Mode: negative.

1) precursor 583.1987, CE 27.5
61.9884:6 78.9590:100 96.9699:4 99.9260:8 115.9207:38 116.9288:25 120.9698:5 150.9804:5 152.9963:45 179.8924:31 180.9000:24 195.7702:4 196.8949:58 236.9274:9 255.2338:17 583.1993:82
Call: Unknown.

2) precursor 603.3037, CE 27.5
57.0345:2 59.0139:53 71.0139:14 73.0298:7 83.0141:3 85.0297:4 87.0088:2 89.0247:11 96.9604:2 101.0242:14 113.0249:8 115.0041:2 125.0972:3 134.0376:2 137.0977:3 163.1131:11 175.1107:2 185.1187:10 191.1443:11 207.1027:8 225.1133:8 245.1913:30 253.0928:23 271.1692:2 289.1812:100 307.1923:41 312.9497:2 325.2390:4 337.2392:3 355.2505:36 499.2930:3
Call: The ion is C29H47O13-. Estimated probability 0.95.
Peak assignments: 59.0139: C2H3O2-; 71.0139: C3H3O2-; 73.0298: C3H5O2-; 89.0247: C3H5O3-; 101.0242: C4H5O3-; 113.0249: C5H5O3-; 163.1131: C11H15O-; 185.1187: C10H17O3-; 191.1443: C13H19O-; 207.1027: C12H15O3-; 225.1133: C12H17O4-; 245.1913: C17H25O-; 253.0928: C9H17O8-; 289.1812: C18H25O3-; 307.1923: C18H27O4-; 355.2505: C20H35O5-

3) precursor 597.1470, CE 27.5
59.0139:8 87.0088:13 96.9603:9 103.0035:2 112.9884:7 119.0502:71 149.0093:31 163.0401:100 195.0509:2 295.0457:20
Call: Tentative composition C26H29O16-. Estimated probability 0.67.
Peak assignments: 59.0139: C2H3O2-; 87.0088: C3H3O3-; 112.9884: C4HO4-; 119.0502: C8H7O-; 149.0093: C4H5O6-; 163.0401: C9H7O3-; 295.0457: C13H11O8-

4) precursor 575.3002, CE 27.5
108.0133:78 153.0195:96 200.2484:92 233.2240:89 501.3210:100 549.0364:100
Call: Unknown.

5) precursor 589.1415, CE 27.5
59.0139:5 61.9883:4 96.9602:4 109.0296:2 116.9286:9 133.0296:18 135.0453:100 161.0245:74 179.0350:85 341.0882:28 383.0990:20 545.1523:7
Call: Likely formula C24H30O17 ([M-H]-, ion C24H29O17-). Likely class: Cinnamic acids and derivatives. Estimated probability 0.93.
Peak assignments: 59.0139: C2H3O2-; 133.0296: C8H5O2-; 135.0453: C8H7O2-; 161.0245: C9H5O3-; 179.0350: C9H7O4-; 341.0882: C15H17O9-; 383.0990: C17H19O10-; 545.1523: C23H29O15- (loss of CO2)

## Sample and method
Organism listed for the study: Alsophila spinulosa
Acquired on: Q Exactive
Data set: Reference metabolome of Alsophila spinulosa, several tissues, redundant spectra removed
